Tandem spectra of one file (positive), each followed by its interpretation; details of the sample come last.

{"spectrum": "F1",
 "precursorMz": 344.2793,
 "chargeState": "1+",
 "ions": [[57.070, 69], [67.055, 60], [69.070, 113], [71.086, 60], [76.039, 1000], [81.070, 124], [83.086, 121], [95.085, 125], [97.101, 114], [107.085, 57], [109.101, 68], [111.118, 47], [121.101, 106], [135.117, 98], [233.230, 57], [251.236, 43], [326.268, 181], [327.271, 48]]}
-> Composition C19H38NO4+; not identified further. Elutes at 5.3 min.
Peak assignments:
  57.070 C4H9+
  67.055 C5H7+
  69.070 C5H9+
  71.086 C5H11+
  76.039 C2H6NO2+
  81.070 C6H9+
  83.086 C6H11+
  95.085 C7H11+
  97.101 C7H13+
  107.085 C8H11+
  109.101 C8H13+
  111.118 C8H15+
  121.101 C9H13+
  135.117 C10H15+
  251.236 C17H31O+ loss of C2H7NO3
  326.268 C19H36NO3+ loss of H2O

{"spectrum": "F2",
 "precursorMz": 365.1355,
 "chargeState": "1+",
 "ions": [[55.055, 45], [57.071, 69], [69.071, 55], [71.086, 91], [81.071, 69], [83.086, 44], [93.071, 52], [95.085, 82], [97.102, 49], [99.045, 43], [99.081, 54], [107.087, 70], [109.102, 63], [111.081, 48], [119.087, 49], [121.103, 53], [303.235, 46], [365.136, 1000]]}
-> Ion formula probably C20H22NaO5+. Elutes at 5.3 min.
Peak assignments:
  55.055 C4H7+
  57.071 C4H9+
  69.071 C5H9+
  71.086 C5H11+
  81.071 C6H9+
  83.086 C6H11+
  93.071 C7H9+
  95.085 C7H11+
  97.102 C7H13+
  99.045 C5H7O2+
  99.081 C6H11O+
  107.087 C8H11+
  109.102 C8H13+
  111.081 C7H11O+
  365.136 precursor

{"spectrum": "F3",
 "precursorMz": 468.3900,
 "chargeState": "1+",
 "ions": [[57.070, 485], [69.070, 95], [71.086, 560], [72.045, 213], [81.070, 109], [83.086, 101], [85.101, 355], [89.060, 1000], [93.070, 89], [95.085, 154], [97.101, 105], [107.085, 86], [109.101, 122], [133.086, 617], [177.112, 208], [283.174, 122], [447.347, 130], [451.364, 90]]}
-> Composition C24H54NO7+; not identified further. Class: Organooxygen compounds. Elutes at 5.3 min.
Peak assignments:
  57.070 C4H9+
  69.070 C5H9+
  71.086 C5H11+
  81.070 C6H9+
  83.086 C6H11+
  85.101 C6H13+
  93.070 C7H9+
  95.085 C7H11+
  97.101 C7H13+
  107.085 C8H11+
  109.101 C8H13+
  283.174 C12H27O7+
  451.364 C24H51O7+ loss of NH3

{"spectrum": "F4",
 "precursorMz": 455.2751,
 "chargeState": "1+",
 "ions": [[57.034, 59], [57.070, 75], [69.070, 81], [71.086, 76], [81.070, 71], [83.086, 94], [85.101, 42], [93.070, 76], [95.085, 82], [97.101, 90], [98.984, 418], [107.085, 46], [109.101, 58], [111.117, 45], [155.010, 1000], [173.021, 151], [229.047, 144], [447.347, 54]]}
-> Likely formula C21H43O8P ([M+H]+, ion C21H44O8P+). Elutes at 5.3 min.
Peak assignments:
  57.034 C3H5O+
  57.070 C4H9+
  69.070 C5H9+
  71.086 C5H11+
  81.070 C6H9+
  83.086 C6H11+
  85.101 C6H13+
  93.070 C7H9+
  95.085 C7H11+
  97.101 C7H13+
  98.984 H4O4P+
  107.085 C8H11+
  109.101 C8H13+
  111.117 C8H15+
  155.010 C3H8O5P+
  173.021 C3H10O6P+
  229.047 C6H14O7P+

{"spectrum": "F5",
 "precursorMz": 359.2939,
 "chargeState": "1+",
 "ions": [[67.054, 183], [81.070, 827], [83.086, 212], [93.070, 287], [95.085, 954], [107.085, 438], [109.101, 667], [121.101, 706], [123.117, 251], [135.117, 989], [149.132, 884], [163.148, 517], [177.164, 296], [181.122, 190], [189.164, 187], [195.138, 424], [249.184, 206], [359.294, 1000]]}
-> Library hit: Lithocholic acid; C24H40O3; [M+H-H2O]+; CC(CCC(=O)O)C1CCC2C3CCC4CC(O)CCC4(C)C3CCC12C. Elutes at 5.3 min.
Peak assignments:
  67.054 C5H7+
  81.070 C6H9+
  83.086 C6H11+
  93.070 C7H9+
  95.085 C7H11+
  107.085 C8H11+
  109.101 C8H13+
  121.101 C9H13+
  123.117 C9H15+
  135.117 C10H15+
  149.132 C11H17+
  163.148 C12H19+
  177.164 C13H21+
  181.122 C11H17O2+
  189.164 C14H21+
  195.138 C12H19O2+
  249.184 C16H25O2+
  359.294 precursor

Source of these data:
Organism or sample type: Homo sapiens
Mass spectrometer: Q Exactive
Preparation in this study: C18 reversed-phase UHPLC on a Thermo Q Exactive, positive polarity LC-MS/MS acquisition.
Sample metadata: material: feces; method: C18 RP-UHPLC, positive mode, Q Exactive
Project: ONR HumanStudy
